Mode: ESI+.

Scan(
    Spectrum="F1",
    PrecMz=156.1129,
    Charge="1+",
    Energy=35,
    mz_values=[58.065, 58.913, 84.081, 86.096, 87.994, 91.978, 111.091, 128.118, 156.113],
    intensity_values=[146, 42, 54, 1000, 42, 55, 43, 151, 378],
    label=["C3H8N+ loss of C4H6N2O", "", "C5H10N+ loss of C2H4N2O", "C5H12N+ loss of C2H2N2O", "", "", "C6H11N2+ loss of CH3NO", "C6H14N3+ loss of CO", "C7H14N3O+ (precursor)"]
)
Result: Likely formula C7H13N3O ([M+H]+, ion C7H14N3O+). Confidence 0.94. Retention 200 s.
Structure candidates for C7H13N3O [M+H]+, most likely first: 2-amino-4-butan-2-yl-1,4-dihydroimidazol-5-one, CCC(C)C1N=C(N)NC1=O 12% | something else 88%

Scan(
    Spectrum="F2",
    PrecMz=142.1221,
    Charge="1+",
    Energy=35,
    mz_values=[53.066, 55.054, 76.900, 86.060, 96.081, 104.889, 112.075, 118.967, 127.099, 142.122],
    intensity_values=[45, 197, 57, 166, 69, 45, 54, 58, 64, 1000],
    label=["", "C4H7+ loss of C4H9NO", "", "C4H8NO+ loss of C4H8", "C6H10N+ loss of C2H6O", "", "C6H10NO+ loss of C2H6", "", "", "C8H16NO+ (precursor)"]
)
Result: Composition C8H16NO+; not identified further. May be an in-source fragment. Confidence 0.99. Retention 202 s.

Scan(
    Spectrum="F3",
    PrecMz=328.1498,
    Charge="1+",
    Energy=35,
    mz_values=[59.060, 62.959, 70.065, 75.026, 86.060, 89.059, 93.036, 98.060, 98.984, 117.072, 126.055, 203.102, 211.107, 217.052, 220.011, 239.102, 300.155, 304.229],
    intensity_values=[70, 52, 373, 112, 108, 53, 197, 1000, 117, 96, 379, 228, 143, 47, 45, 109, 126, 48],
    label=["C2H7N2+", "", "C4H8N+", "", "C4H8NO+", "C4H9O2+", "", "C5H8NO+", "", "", "C6H8NO2+", "C8H15N2O4+ loss of C6H7NO2", "C10H15N2O3+ loss of C4H7NO3", "", "", "C11H15N2O4+ loss of C3H7NO2", "C13H22N3O5+ loss of CO", ""]
)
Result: Likely formula C14H21N3O6 ([M+H]+, ion C14H22N3O6+). Confidence 0.98. Retention 205 s.
Structure candidates for C14H21N3O6 [M+H]+, most likely first: CC(NC(=O)C1CC(O)CN1C(=O)C1CCCN1C=O)C(=O)O (in silico) 22% | something else 78%

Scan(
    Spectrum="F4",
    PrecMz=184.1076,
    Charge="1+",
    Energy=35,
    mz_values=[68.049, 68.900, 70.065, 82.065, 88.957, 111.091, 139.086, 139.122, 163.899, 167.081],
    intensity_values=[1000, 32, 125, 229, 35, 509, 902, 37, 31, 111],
    label=["C4H6N+ loss of C4H8N2O2", "", "C4H8N+ loss of C4H6N2O2", "C5H8N+ loss of C3H6N2O2", "", "C6H11N2+ loss of C2H3NO2", "C7H11N2O+ loss of CH3NO", "", "", "C8H11N2O2+ loss of NH3"]
)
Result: Likely formula C8H13N3O2 ([M+H]+, ion C8H14N3O2+). Likely class: Carboxylic acids and derivatives. Confidence 0.97. Retention 206 s.

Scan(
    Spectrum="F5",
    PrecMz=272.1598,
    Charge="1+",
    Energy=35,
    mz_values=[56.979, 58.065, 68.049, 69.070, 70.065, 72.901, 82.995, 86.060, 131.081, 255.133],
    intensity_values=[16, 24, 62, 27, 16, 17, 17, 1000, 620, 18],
    label=["", "", "C4H6N+", "", "", "", "", "C4H8NO+ loss of C8H14N2O3", "C5H11N2O2+ loss of C7H11NO2", ""]
)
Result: Likely formula C12H21N3O4 ([M+H]+, ion C12H22N3O4+). Likely class: Carboxylic acids and derivatives. Confidence 1.00. Retention 207 s.

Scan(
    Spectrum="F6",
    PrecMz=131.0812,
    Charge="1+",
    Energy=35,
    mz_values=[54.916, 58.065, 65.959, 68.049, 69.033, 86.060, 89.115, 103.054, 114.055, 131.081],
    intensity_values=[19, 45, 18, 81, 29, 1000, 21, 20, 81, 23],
    label=["", "C3H8N+ loss of C2H3NO2", "", "C4H6N+ loss of CH5NO2", "", "C4H8NO+ loss of CH3NO", "", "", "C5H8NO2+ loss of NH3", "C5H11N2O2+ (precursor)"]
)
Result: Composition C5H11N2O2+; not identified further. Likely class: Carboxylic acids and derivatives. Confidence 1.00. Retention 208 s.

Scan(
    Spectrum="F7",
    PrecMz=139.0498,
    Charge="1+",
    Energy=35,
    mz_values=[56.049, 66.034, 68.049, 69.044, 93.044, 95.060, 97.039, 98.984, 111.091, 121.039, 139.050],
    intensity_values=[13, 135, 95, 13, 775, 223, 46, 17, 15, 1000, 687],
    label=["", "C4H4N+ loss of C2H3NO2", "C4H6N+ loss of C2HNO2", "C3H5N2+ loss of C3H2O2", "C5H5N2+ loss of CH2O2", "C5H7N2+ loss of CO2", "C4H5N2O+ loss of C2H2O", "", "", "C6H5N2O+ loss of H2O", "C6H7N2O2+ (precursor)"]
)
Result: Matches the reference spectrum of Urocanic acid. Formula C6H6N2O2, ion [M+H]+, structure O=C(O)C=Cc1cnc[nH]1. Compound class: Organoheterocyclic compounds > Azoles. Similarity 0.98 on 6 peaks. Retention 212 s.

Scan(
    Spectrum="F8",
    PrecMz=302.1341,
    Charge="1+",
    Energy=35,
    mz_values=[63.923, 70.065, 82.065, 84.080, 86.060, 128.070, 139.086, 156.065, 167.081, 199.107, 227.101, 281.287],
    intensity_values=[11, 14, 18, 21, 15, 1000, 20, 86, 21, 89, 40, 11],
    label=["", "", "", "", "", "C6H10NO2+ loss of C6H10N2O4", "", "C7H10NO3+ loss of C5H10N2O3", "", "C9H15N2O3+ loss of C3H5NO3", "", ""]
)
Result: Likely formula C12H19N3O6 ([M+H]+, ion C12H20N3O6+). Confidence 1.00. Retention 212 s.
Structure candidates for C12H19N3O6 [M+H]+, most likely first: COC(=O)N1CCCC1C(=O)NC(C)C(=O)NCC(=O)O (in silico) 21% | something else 79%

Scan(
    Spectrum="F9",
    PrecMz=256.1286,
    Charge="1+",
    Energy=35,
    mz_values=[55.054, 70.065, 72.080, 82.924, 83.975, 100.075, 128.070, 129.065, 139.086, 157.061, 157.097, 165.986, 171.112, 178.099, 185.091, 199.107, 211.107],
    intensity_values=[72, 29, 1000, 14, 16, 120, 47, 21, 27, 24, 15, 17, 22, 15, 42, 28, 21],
    label=["C4H7+", "", "C4H10N+ loss of C7H8N2O4", "", "", "C5H10NO+ loss of C6H8N2O3", "C6H10NO2+ loss of C5H8N2O2", "", "", "", "", "", "", "", "C8H13N2O3+ loss of C3H5NO", "", ""]
)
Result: Composition C11H18N3O4+; not identified further. Likely class: Carboxylic acids and derivatives. Confidence 0.99. Retention 212 s.

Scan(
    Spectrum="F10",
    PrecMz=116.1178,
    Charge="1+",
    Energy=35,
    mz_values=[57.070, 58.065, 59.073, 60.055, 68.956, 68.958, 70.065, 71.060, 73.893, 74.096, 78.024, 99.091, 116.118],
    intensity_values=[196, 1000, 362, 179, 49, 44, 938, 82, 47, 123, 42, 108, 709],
    label=["C4H9+ loss of CH5N3", "C3H8N+ loss of C2H6N2", "", "", "", "", "C4H8N+ loss of CH6N2", "C3H7N2+ loss of C2H7N", "", "C4H12N+ loss of CH2N2", "", "C5H11N2+ loss of NH3", "C5H14N3+ (precursor)"]
)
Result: Composition C5H14N3+; not identified further. Confidence 0.99. Retention 213 s.

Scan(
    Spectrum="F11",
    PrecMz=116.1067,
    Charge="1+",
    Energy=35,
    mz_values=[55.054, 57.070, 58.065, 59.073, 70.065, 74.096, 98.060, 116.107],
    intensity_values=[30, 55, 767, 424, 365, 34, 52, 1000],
    label=["", "C4H9+ loss of C2H5NO", "C3H8N+ loss of C3H6O", "", "C4H8N+ loss of C2H6O", "C4H12N+ loss of C2H2O", "", "C6H14NO+ (precursor)"]
)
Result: Composition C6H14NO+; not identified further. Confidence 1.00. Retention 215 s.

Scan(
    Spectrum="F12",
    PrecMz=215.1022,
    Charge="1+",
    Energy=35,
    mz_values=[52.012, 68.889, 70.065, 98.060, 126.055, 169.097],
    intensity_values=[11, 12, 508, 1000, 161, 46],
    label=["", "", "C4H8N+ loss of C5H7NO4", "C5H8NO+ loss of C4H7NO3", "C6H8NO2+ loss of C3H7NO2", "C8H13N2O2+ loss of CH2O2"]
)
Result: Likely formula C9H14N2O4 ([M+H]+, ion C9H15N2O4+). Likely class: Carboxylic acids and derivatives. Confidence 0.99. Retention 217 s.
Structure candidates for C9H14N2O4 [M+H]+, most likely first: CC(NC(=O)C1CCCN1C=O)C(=O)O (in silico) 19% | something else 81%

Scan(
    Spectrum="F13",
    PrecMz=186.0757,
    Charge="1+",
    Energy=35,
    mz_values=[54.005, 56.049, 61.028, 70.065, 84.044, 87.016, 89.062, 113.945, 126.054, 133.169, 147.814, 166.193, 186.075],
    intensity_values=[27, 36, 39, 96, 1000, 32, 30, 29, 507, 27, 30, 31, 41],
    label=["", "", "", "C4H8N+ loss of C4H4O4", "C4H6NO+ loss of C4H6O3", "", "", "", "C6H8NO2+ loss of C2H4O2", "", "", "", "C8H12NO4+ (precursor)"]
)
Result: Composition C8H12NO4+; not identified further. Confidence 0.99. Retention 217 s.

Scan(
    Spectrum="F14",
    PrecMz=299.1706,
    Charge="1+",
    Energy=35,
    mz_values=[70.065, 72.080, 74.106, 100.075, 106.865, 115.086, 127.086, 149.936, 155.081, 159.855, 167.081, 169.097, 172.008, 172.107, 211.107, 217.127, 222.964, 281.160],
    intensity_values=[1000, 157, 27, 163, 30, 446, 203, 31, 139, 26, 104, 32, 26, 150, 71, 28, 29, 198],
    label=["C4H8N+", "C4H10N+", "", "C5H10NO+ loss of C8H13N3O3", "", "C5H11N2O+ loss of C8H12N2O3", "C6H11N2O+ loss of C7H12N2O3", "", "C7H11N2O2+ loss of C6H12N2O2", "", "C8H11N2O2+ loss of C5H12N2O2", "", "", "C7H14N3O2+ loss of C6H9NO2", "C10H15N2O3+ loss of C3H8N2O", "", "", "C13H21N4O3+ loss of H2O"]
)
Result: Likely formula C13H22N4O4 ([M+H]+, ion C13H23N4O4+). Confidence 0.96. Retention 219 s.
Structure candidates for C13H22N4O4 [M+H]+, most likely first: CC(C)C(NC=O)C(=O)NCC(=O)N1CCCC1C(N)=O (in silico) 13% | something else 87%

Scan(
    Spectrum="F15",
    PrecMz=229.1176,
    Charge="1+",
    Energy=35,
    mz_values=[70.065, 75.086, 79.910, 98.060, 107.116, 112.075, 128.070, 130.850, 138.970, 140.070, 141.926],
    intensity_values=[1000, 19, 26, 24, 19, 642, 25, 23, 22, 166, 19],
    label=["C4H8N+ loss of C6H9NO4", "", "", "", "", "C6H10NO+ loss of C4H7NO3", "", "", "", "C7H10NO2+ loss of C3H7NO2", ""]
)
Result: Likely formula C10H16N2O4 ([M+H]+, ion C10H17N2O4+). Likely class: Carboxylic acids and derivatives. Confidence 1.00. Retention 219 s.
Structure candidates for C10H16N2O4 [M+H]+, most likely first: CC(=O)N1CCCC1C(=O)NC(C)C(=O)O (in silico) 11% | something else 89%

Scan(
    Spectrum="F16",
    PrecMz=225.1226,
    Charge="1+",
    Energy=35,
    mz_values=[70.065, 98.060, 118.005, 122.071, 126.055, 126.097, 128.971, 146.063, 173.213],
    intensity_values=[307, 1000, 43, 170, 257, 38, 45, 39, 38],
    label=["C4H8N+ loss of C7H9NO3", "C5H8NO+ loss of C6H9NO2", "", "", "C6H8NO2+ loss of C5H9NO", "", "", "", ""]
)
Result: Composition C11H17N2O3+; not identified further. Confidence 0.99. Retention 219 s.
Structure candidates, most likely first: O=CC1CCCN1C(=O)C1CCCN1C=O as [M+H]+ 15% | CC(C)C(NC(=O)C1CCCN1C=O)C(=O)O as [M+H-H2O]+ (in silico) 4% | something else 81%

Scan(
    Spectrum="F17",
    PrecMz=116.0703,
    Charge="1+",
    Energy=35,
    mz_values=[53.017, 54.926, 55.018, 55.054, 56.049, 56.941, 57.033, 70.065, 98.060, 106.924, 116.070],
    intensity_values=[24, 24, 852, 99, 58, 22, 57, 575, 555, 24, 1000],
    label=["", "", "C3H3O+ loss of C2H7NO", "C4H7+ loss of CH3NO2", "C3H6N+ loss of C2H4O2", "", "C3H5O+ loss of C2H5NO", "C4H8N+ loss of CH2O2", "C5H8NO+ loss of H2O", "", "C5H10NO2+ (precursor)"]
)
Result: Composition C5H10NO2+; not identified further. Confidence 1.00. Retention 221 s.

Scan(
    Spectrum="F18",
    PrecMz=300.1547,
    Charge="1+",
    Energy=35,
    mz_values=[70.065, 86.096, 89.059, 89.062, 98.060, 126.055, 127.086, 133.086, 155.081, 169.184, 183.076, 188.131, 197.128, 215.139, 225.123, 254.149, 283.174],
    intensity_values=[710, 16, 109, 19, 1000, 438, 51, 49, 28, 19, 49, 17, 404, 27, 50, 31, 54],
    label=["C4H8N+", "", "C4H9O2+", "", "C5H8NO+", "C6H8NO2+ loss of C7H14N2O3", "C6H11N2O+ loss of C7H11NO4", "C6H13O3+ loss of C7H9N3O2", "", "", "C8H11N2O3+ loss of C5H11NO2", "", "C10H17N2O2+ loss of C3H5NO3", "", "C11H17N2O3+ loss of C2H5NO2", "", ""]
)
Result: Likely formula C13H21N3O5 ([M+H]+, ion C13H22N3O5+). Likely class: Carboxylic acids and derivatives. Confidence 0.94. Retention 222 s.
Structure candidates for C13H21N3O5 [M+H]+, most likely first: CC(C)C(NC(=O)C1CCCN1C=O)C(=O)NCC(=O)O (in silico) 14% | CC(C)C(NC(=O)CNC(=O)C1CCCN1C=O)C(=O)O (in silico) 7% | something else 79%

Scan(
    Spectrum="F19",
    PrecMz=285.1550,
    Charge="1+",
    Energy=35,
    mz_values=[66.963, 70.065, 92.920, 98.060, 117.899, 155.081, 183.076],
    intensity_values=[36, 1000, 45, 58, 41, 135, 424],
    label=["", "C4H8N+", "", "C5H8NO+ loss of C7H13N3O3", "", "C7H11N2O2+ loss of C5H10N2O2", "C8H11N2O3+ loss of C4H10N2O"]
)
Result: Likely formula C12H20N4O4 ([M+H]+, ion C12H21N4O4+). Likely class: Carboxylic acids and derivatives. Confidence 0.94. Retention 222 s.

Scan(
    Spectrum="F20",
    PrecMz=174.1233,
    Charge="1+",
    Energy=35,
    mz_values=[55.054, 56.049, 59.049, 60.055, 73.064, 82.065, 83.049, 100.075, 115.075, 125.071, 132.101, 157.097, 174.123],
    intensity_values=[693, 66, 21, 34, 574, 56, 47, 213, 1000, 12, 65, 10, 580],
    label=["C4H7+ loss of C3H9N3O2", "C3H6N+ loss of C4H10N2O2", "", "", "C4H9O+ loss of C3H7N3O", "C5H8N+ loss of C2H8N2O2", "C5H7O+ loss of C2H9N3O", "C5H10NO+ loss of C2H6N2O", "C6H11O2+ loss of CH5N3", "", "C6H14NO2+ loss of CH2N2", "", "C7H16N3O2+ (precursor)"]
)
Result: Likely formula C7H15N3O2 ([M+H]+, ion C7H16N3O2+). Confidence 0.99. Retention 223 s.

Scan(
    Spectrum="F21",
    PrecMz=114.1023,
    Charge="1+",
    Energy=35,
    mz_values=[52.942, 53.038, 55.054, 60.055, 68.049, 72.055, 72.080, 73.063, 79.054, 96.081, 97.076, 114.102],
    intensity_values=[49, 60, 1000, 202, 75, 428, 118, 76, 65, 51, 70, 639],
    label=["", "C4H5+ loss of CH7N3", "C4H7+ loss of CH5N3", "", "C4H6N+ loss of CH6N2", "", "C4H10N+ loss of CH2N2", "", "", "", "C5H9N2+ loss of NH3", "C5H12N3+ (precursor)"]
)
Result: Likely formula C5H11N3 ([M+H]+, ion C5H12N3+). Likely class: Organonitrogen compounds. Confidence 0.98. Retention 224 s.
Structure candidates for C5H11N3 [M+H]+, most likely first: 2-but-3-enylguanidine, C=CCCN=C(N)N 34% | 2-(cyclopropylmethyl)guanidine, NC(N)=NCC1CC1 5% | something else 61%

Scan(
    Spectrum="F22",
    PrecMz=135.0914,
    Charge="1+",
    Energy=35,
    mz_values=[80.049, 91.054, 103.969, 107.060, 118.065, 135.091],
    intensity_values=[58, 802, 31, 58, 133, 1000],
    label=["C5H6N+ loss of C3H5N", "C7H7+ loss of CH4N2", "", "C6H7N2+ loss of C2H4", "C8H8N+ loss of NH3", "C8H11N2+ (precursor)"]
)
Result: Likely formula C8H10N2 ([M+H]+, ion C8H11N2+). Likely class: Benzene and substituted derivatives. Confidence 0.97. Retention 226 s.
Structure candidates for C8H10N2 [M+H]+, most likely first: Benzeneethanimidamide, N=C(N)Cc1ccccc1 46% | something else 54%

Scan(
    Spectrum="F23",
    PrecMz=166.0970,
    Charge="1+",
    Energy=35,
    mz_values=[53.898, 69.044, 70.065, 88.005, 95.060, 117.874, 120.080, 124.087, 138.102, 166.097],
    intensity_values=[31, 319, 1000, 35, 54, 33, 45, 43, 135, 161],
    label=["", "C3H5N2+ loss of C5H7NO", "C4H8N+ loss of C4H4N2O", "", "C5H7N2+ loss of C3H5NO", "", "", "C6H10N3+ loss of C2H2O", "C7H12N3+ loss of CO", "C8H12N3O+ (precursor)"]
)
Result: Composition C8H12N3O+; not identified further. Confidence 0.99. Retention 227 s.

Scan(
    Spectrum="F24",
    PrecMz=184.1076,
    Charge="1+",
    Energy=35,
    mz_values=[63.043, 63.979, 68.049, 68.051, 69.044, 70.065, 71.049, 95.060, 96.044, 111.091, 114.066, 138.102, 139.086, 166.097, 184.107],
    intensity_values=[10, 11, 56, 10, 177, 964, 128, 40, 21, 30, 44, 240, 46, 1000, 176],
    label=["", "", "C4H6N+ loss of C4H8N2O2", "", "C3H5N2+ loss of C5H9NO2", "C4H8N+ loss of C4H6N2O2", "C4H7O+ loss of C4H7N3O", "", "", "", "C4H8N3O+ loss of C4H6O", "C7H12N3+ loss of CH2O2", "C7H11N2O+ loss of CH3NO", "C8H12N3O+ loss of H2O", "C8H14N3O2+ (precursor)"]
)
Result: Composition C8H14N3O2+; not identified further. Confidence 0.99. Retention 228 s.

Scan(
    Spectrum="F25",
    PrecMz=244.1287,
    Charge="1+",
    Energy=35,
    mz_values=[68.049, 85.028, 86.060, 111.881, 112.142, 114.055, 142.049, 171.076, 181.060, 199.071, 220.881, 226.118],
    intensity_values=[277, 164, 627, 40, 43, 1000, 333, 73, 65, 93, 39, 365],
    label=["C4H6N+ loss of C6H12N2O4", "C4H5O2+ loss of C6H13N3O2", "C4H8NO+ loss of C6H10N2O3", "", "", "C5H8NO2+ loss of C5H10N2O2", "C6H8NO3+ loss of C4H10N2O", "C7H11N2O3+ loss of C3H7NO", "C8H9N2O3+ loss of C2H9NO", "C8H11N2O4+ loss of C2H7N", "", "C10H16N3O3+ loss of H2O"]
)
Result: Composition C10H18N3O4+; not identified further. Likely class: Carboxylic acids and derivatives. Confidence 0.99. Retention 232 s.

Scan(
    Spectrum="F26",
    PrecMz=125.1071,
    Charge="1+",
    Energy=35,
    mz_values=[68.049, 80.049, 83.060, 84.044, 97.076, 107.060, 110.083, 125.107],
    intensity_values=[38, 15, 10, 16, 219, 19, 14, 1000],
    label=["C4H6N+ loss of C3H7N", "C5H6N+ loss of C2H7N", "C4H7N2+ loss of C3H6", "", "C5H9N2+ loss of C2H4", "", "", "C7H13N2+ (precursor)"]
)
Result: Composition C7H13N2+; not identified further. Confidence 1.00. Retention 233 s.

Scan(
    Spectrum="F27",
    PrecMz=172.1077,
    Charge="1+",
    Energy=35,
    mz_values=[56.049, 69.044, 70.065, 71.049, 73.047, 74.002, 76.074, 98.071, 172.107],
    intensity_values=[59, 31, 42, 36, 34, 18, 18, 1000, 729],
    label=["C3H6N+ loss of C4H8N2O2", "", "C4H8N+ loss of C3H6N2O2", "", "", "", "", "C4H8N3+ loss of C3H6O2", "C7H14N3O2+ (precursor)"]
)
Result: Likely formula C7H13N3O2 ([M+H]+, ion C7H14N3O2+). Confidence 0.97. Retention 234 s.

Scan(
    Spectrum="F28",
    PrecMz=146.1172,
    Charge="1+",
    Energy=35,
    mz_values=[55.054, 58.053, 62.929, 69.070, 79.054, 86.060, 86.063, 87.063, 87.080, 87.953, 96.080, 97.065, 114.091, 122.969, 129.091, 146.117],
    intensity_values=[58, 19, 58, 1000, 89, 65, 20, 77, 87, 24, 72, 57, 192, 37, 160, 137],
    label=["C4H7+ loss of C3H9NO2", "", "", "C5H9+ loss of C2H7NO2", "C6H7+ loss of CH9NO2", "C4H8NO+ loss of C3H8O", "", "", "C5H11O+ loss of C2H5NO", "", "C6H10N+ loss of CH6O2", "C6H9O+ loss of CH7NO", "C6H12NO+ loss of CH4O", "", "C7H13O2+ loss of NH3", "C7H16NO2+ (precursor)"]
)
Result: Composition C7H16NO2+; not identified further. Confidence 1.00. Retention 234 s.

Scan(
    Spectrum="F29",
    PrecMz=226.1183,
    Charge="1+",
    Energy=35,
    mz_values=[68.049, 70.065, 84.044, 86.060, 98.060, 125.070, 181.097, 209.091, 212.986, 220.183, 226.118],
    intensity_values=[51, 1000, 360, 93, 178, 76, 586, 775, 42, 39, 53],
    label=["C4H6N+ loss of C6H10N2O3", "C4H8N+ loss of C6H8N2O3", "C4H6NO+ loss of C6H10N2O2", "C4H8NO+ loss of C6H8N2O2", "C5H8NO+ loss of C5H8N2O2", "C6H9N2O+ loss of C4H7NO2", "C9H13N2O2+ loss of CH3NO", "C10H13N2O3+ loss of NH3", "", "", "C10H16N3O3+ (precursor)"]
)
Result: Composition C10H16N3O3+; not identified further. Likely class: Carboxylic acids and derivatives. Confidence 1.00. Retention 236 s.

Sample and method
Species: Homo sapiens
Mass spectrometer: Obitrap ID-X Tribrid
Decomposition stage: Skeletonised
Clinical group: deceased body donor
Time: 790 days post-mortem
Method: HILIC, positive ESI, metabolomics
Material: tibial bone
Study: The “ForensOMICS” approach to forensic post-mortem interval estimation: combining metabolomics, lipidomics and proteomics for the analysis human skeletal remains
